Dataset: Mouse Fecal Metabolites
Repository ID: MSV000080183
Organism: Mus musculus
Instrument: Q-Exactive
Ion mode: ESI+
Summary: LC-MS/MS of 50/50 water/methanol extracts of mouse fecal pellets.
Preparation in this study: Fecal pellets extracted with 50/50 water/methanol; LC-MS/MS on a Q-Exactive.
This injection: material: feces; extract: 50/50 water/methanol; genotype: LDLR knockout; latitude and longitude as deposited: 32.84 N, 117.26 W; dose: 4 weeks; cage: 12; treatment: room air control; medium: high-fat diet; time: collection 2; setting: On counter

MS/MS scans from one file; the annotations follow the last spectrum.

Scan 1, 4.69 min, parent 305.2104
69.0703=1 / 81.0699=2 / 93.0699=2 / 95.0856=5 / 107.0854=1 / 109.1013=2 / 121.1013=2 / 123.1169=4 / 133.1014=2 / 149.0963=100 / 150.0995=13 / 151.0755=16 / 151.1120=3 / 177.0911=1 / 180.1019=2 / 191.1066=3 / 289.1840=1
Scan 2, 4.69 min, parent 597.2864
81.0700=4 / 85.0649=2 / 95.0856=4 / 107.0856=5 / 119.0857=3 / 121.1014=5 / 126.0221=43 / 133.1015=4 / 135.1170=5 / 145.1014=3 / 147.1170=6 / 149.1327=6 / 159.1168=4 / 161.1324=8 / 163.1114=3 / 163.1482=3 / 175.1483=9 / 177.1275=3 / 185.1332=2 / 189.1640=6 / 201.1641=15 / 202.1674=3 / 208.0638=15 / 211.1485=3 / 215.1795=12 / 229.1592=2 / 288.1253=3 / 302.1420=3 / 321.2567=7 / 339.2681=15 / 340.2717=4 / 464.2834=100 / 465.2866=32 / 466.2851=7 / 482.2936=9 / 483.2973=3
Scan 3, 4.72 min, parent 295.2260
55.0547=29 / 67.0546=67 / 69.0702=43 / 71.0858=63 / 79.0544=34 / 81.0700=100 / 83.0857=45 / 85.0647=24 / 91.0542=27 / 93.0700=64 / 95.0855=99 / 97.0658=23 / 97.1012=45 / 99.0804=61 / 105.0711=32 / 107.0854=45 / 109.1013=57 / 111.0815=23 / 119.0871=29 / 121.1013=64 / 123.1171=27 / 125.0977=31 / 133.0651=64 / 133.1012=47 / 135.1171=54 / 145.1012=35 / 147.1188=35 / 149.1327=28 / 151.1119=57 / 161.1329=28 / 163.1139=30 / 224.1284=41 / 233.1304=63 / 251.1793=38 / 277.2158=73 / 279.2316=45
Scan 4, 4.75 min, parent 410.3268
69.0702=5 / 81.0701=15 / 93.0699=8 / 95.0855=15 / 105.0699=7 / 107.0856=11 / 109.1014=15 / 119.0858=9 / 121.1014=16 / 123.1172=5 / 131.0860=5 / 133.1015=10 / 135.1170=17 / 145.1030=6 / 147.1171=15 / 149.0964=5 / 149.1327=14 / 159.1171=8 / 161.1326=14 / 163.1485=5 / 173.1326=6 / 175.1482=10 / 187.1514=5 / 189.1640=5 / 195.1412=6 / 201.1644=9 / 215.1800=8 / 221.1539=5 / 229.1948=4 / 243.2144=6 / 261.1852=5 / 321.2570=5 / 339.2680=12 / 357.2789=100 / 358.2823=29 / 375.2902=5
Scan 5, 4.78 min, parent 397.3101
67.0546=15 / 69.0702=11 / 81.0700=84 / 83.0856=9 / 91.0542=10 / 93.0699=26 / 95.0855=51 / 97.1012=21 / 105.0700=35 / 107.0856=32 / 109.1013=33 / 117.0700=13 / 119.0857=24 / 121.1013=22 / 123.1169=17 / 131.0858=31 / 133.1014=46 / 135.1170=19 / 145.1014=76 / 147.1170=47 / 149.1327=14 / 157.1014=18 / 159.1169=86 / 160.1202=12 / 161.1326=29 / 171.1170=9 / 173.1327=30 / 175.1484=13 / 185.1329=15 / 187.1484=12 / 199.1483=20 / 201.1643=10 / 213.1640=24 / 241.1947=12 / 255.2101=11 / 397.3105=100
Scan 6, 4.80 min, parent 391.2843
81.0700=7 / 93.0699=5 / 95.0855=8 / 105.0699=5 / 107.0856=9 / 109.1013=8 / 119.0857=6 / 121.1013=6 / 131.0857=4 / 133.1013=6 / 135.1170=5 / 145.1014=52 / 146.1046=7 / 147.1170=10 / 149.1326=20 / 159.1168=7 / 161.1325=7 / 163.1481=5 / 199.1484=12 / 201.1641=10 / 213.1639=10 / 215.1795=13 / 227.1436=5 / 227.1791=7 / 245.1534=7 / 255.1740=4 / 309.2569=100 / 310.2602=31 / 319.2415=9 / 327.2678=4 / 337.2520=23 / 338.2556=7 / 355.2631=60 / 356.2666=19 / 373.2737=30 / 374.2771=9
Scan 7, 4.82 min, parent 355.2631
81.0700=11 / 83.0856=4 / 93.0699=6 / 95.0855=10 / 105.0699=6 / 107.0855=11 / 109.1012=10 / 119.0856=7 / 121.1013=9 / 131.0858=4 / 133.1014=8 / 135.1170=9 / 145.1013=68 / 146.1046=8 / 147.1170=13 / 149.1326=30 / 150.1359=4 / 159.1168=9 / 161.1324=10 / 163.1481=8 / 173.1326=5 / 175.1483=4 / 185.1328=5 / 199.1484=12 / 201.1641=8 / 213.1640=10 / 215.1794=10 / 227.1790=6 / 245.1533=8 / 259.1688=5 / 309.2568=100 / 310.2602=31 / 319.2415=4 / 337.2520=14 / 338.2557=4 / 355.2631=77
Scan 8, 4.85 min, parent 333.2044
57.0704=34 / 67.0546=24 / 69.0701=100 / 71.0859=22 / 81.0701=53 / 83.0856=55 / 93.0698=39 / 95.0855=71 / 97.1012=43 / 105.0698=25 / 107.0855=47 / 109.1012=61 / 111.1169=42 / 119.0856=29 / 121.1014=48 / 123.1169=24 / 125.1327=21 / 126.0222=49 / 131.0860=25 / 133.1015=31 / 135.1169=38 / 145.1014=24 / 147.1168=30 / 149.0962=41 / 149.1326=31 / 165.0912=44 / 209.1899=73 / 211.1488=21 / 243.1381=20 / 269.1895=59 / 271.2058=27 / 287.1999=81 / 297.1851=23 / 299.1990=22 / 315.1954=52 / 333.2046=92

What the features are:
1 (305.2104): Main product ions: 151.1120 C10H15O+, 149.0963 C10H13O+, 123.1169 C9H15+, 95.0856 C7H11+. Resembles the [M+H]+ spectrum of 5'-Carboxy-alpha-chromanol (Cc1c(C)c2c(c(C)c1O)CCC(C)(CCCC(C)C(=O)O)O2, m/z 321.2060); the precursor differs by -O. That gives C19H28O3 ([M+H]+). Suggests one oxygen fewer (a deoxy form). The formula is firmer than the structure.
2 (597.2864): Fragment formulas: 339.2681 C24H35O+, 208.0638 C7H14NO4S+, 201.1641 C15H21+, 126.0221 C2H8NO3S+. Taurochenodeoxycholic acid 3-sulfate, CC(CCC(=O)NCCS(=O)(=O)O)C1CCC2C3C(O)CC4CC(OS(=O)(=O)O)CCC4(C)C3CCC12C or a close isomer (C26H45NO9S2, [M+NH4]+).
Structure candidates for C26H45NO9S2 [M+NH4]+, most likely first: Taurochenodeoxycholic acid 3-sulfate, CC(CCC(=O)NCCS(=O)(=O)O)C1CCC2C3C(O)CC4CC(OS(=O)(=O)O)CCC4(C)C3CCC12C (38%); Taurochenodeoxycholic acid 7-sulfate, CC(CCC(=O)NCCS(=O)(=O)O)C1CCC2C3C(OS(=O)(=O)O)CC4CC(O)CCC4(C)C3CCC12C (12%); taurodeoxycholic acid 3-sulfate, CC(CCC(=O)NCCS(=O)(=O)O)C1CCC2C3CCC4CC(OS(=O)(=O)O)CCC4(C)C3CC(O)C12C (9%); not listed (41%)
3 (295.2260): Composition C18H31O3+; not identified further.
4 (410.3268): Peaks explained: 357.2789 C24H37O2+, 147.1171 C11H15+, 135.1170 C10H15+, 121.1014 C9H13+, 109.1014 C8H13+, 95.0855 C7H11+. Level 2: ChenoDeoxyCholic acid | C24H40O4 | [M+NH4]+ | CC(CCC(=O)O)C1CCC2C3C(O)CC4CC(O)CCC4(C)C3CCC12C The spectrum does not separate it from Deoxycholic acid (CC(CCC(=O)O)C1CCC2C3CCC4CC(O)CCC4(C)C3CC(O)C12C).
5 (397.3101): Assigned ions: 159.1169 C12H15+, 147.1170 C11H15+, 145.1014 C11H13+, 133.1014 C10H13+, 95.0855 C7H11+, 81.0700 C6H9+. Composition C27H41O2+; not identified further.
Structure candidates, most likely first: 3beta,7alpha-Dihydroxy-5-cholestenoate, CC(CCCC(C)C1CCC2C3C(O)C=C4CC(O)CCC4(C)C3CCC12C)C(=O)O as [M+H-2H2O]+ (22%); CC(CCCC(C)C1CCC2C3C=CC4=CC(O)CCC4(C)C3CCC12C)C(=O)O as [M+H-H2O]+ (4%); 3beta,4beta-dihydroxycholest-5-en-26-oate, CC(CCCC(C)C1CCC2C3CC=C4C(O)C(O)CCC4(C)C3CCC12C)C(=O)O as [M+H-2H2O]+ (4%); not listed (70%)
6 (391.2843): Putatively 12-Ketolithocholic acid (C24H38O4, [M+H]+): CC(CCC(=O)O)C1CCC2C3CCC4CC(O)CCC4(C)C3CC(=O)C12C
7 (355.2631): Peaks explained: 337.2520 C24H33O+, 309.2568 C23H33+, 199.1484 C15H19+, 149.1326 C11H17+, 147.1170 C11H15+, 145.1013 C11H13+. Composition C24H35O2+; not identified further. May be an in-source fragment.
8 (333.2044): Peaks explained: 287.1999 C19H27O2+, 209.1899 C14H25O+, 69.0701 C5H9+. Composition C20H29O4+; not identified further.
